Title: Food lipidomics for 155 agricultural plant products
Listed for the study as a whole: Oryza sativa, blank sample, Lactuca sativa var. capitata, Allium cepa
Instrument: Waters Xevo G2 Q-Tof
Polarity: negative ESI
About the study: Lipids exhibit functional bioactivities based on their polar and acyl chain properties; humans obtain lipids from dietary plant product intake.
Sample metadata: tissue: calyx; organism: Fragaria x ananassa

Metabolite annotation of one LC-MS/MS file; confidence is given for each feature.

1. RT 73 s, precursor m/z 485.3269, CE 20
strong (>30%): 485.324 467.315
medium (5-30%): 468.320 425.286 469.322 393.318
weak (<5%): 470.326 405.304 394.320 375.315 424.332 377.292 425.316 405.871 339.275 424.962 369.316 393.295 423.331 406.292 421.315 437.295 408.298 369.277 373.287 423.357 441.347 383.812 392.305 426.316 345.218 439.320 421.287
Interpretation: The ion is C30H45O5-. (p = 0.93).
Annotated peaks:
- 485.324: precursor
- 467.315: C30H43O4- (H2O lost)
- 393.318: C28H41O- (C2H4O4 lost)
- 369.316: C26H41O- (C4H4O4 lost)

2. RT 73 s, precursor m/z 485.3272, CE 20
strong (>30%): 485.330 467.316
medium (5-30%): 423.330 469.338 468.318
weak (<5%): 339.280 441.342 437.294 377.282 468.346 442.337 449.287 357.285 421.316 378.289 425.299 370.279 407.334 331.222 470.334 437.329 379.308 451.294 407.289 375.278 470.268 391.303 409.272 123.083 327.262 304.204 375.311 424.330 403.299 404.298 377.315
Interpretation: The ion is C30H45O5-. (p = 0.94).
Annotated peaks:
- 485.330: precursor
- 467.316: C30H43O4- (H2O lost)
- 407.334: C29H43O- (CH2O4 lost)
- 377.282: C27H37O- (C3H8O4 lost)

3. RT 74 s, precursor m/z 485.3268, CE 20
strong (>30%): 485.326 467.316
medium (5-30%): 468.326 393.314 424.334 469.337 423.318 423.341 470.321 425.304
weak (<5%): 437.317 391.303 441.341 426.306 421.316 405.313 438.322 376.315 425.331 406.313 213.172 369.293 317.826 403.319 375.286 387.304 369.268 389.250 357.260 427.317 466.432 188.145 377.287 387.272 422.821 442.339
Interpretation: The ion is C30H45O5-. (p = 0.93).
Annotated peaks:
- 485.326: precursor
- 467.316: C30H43O4- (H2O lost)
- 425.304: C28H41O3- (C2H4O2 lost)
- 405.313: C29H41O- (CH4O4 lost)
- 393.314: C28H41O- (C2H4O4 lost)
- 391.303: C28H39O- (C2H6O4 lost)

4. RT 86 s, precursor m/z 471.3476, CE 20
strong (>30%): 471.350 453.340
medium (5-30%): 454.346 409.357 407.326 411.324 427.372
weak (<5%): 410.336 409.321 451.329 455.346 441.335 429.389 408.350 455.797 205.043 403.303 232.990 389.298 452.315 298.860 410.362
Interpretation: The ion is C30H47O4-. (p = 0.91).
Annotated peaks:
- 471.350: precursor
- 453.340: C30H45O3- (H2O lost)
- 441.335: C29H45O3- (CH2O lost)
- 411.324: C28H43O2- (C2H4O2 lost)
- 403.303: C29H39O- (CH8O3 lost)

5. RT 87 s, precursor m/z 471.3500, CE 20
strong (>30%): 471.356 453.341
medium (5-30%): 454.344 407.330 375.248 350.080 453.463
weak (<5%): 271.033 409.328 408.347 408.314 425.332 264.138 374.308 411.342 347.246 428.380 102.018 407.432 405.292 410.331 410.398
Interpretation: No annotation.

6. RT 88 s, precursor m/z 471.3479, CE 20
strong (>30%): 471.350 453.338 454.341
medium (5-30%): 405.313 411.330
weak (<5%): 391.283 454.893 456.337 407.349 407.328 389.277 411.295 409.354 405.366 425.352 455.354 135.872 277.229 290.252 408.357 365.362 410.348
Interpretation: The ion is C30H47O4-. (p = 0.99).
Annotated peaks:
- 471.350: precursor
- 453.338: C30H45O3- (H2O lost)
- 407.328: C29H43O- (CH2O2 + H2O lost)
- 405.313: C29H41O- (CH6O3 lost)
- 391.283: C24H39O4- (C6H8 lost)

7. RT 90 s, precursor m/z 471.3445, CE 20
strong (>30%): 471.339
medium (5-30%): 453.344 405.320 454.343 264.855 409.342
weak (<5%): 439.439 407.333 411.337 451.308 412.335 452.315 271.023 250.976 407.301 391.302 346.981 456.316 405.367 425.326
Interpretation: No confident match or formula.

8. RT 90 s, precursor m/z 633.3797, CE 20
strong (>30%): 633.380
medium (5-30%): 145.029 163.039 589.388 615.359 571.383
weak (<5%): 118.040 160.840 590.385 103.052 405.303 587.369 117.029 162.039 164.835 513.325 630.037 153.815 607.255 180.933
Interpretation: C39H53O7-; most likely C39H54O7 as [M-H]-. No structure assigned. (p = 0.92).
Candidates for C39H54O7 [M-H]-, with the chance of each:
- 3-O-Coumaroylarjunolic acid, CC1(C)CCC2(C(=O)O)CCC3(C)C(=CCC4C5(C)CC(O)C(OC(=O)C=Cc6ccc(O)cc6)C(C)(CO)C5CCC43C)C2C1 (14%)
- 3-O-trans-p-coumaroyltormentic acid, CC1CCC2(C(=O)O)CCC3(C)C(=CCC4C5(C)CC(O)C(OC(=O)C=Cc6ccc(O)cc6)C(C)(C)C5CCC43C)C2C1(C)O (7%)
- not listed (79%)
Annotated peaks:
- 633.380: precursor
- 589.388: C38H53O5- (CO2 lost)
- 587.369: C38H51O5- (CH2O2 lost)
- 571.383: C38H51O4- (CH2O3 lost)
- 405.303: C25H41O4-
- 163.039: C9H7O3-
- 145.029: C9H5O2-

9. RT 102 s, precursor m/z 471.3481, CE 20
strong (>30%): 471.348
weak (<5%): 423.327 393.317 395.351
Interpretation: The ion is C30H47O4-. (p = 0.96).
Annotated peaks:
- 471.348: precursor
- 423.327: C29H43O2- (CH4O2 lost)
- 393.317: C28H41O- (C2H6O3 lost)

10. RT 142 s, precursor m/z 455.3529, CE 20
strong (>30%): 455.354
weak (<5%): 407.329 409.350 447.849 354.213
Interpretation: The ion is C30H47O3-. (p = 0.98).
Annotated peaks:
- 455.354: precursor
- 409.350: C29H45O- (CH2O2 lost)
- 407.329: C29H43O- (CH4O2 lost)

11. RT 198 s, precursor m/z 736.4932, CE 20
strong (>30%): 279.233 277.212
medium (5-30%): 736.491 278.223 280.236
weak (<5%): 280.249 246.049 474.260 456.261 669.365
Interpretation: C41H71NO8P-; most likely C41H72NO8P as [M-H]-. No structure assigned. Class: Glycerophospholipids. (p = 0.97).
Annotated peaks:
- 736.491: precursor
- 279.233: C18H31O2-

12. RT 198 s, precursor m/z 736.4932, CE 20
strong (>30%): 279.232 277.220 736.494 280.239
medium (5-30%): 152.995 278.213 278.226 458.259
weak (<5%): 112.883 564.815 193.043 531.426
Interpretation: C41H71NO8P-; most likely C41H72NO8P as [M-H]-. No structure assigned. Class: Glycerophospholipids. (p = 0.95).
Annotated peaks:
- 736.494: precursor
- 279.232: C18H31O2-
- 278.213: C17H28NO2-
- 152.995: C3H6O5P-

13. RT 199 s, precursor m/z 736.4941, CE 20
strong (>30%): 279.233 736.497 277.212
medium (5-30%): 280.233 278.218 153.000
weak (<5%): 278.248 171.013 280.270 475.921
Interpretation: C41H71NO8P-; most likely C41H72NO8P as [M-H]-. No structure assigned. Class: Glycerophospholipids. (p = 0.96).
Annotated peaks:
- 736.497: precursor
- 279.233: C18H31O2-

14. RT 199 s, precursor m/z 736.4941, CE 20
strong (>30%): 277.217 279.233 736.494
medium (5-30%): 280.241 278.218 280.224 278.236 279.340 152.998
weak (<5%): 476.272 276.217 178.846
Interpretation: C41H71NO8P-; most likely C41H72NO8P as [M-H]-. No structure assigned. Class: Glycerophospholipids. (p = 0.96).
Annotated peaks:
- 736.494: precursor
- 279.233: C18H31O2-
- 277.217: C18H29O2-

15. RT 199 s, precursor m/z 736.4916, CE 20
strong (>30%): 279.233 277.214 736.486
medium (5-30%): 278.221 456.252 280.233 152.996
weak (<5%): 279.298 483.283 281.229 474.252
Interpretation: C41H71NO8P-; most likely C41H72NO8P as [M-H]-. No structure assigned. Class: Glycerophospholipids. (p = 0.97).
Annotated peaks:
- 736.486: precursor
- 456.252: C23H39NO6P-
- 279.233: C18H31O2-
- 152.996: C3H6O5P-

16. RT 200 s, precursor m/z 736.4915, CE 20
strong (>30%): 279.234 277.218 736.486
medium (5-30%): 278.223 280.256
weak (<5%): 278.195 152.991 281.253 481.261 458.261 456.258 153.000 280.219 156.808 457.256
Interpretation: C41H71NO8P-; most likely C41H72NO8P as [M-H]-. No structure assigned. Class: Glycerophospholipids. (p = 0.96).
Annotated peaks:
- 736.486: precursor
- 279.234: C18H31O2-
- 278.195: C13H28NO5-
- 277.218: C18H29O2-

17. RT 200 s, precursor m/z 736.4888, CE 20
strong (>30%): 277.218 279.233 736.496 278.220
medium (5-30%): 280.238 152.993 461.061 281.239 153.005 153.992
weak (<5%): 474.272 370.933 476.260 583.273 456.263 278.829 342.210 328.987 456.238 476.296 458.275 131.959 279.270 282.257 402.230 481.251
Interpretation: C41H71NO8P-; most likely C41H72NO8P as [M-H]-. No structure assigned. Class: Glycerophospholipids. (p = 0.92).
Annotated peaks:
- 736.496: precursor
- 279.233: C18H31O2-
- 277.218: C18H29O2-
- 153.992: C2H5NO5P-

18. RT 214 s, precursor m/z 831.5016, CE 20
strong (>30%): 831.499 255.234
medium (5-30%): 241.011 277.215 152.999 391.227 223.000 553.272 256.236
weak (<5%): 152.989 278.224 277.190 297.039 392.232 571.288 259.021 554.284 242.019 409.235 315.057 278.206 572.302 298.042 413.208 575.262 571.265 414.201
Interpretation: Fragments are those of a phosphatidylinositol. Mass fits PI 16:0_18:3, C43H77O13P, as [M-H]-.
Annotated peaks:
- 831.499: precursor
- 571.288: C25H48O12P-
- 553.272: C25H46O11P-
- 277.215: C18H29O2-
- 259.021: C6H12O9P-
- 255.234: C16H31O2-
- 241.011: C6H10O8P-
- 223.000: C6H8O7P-
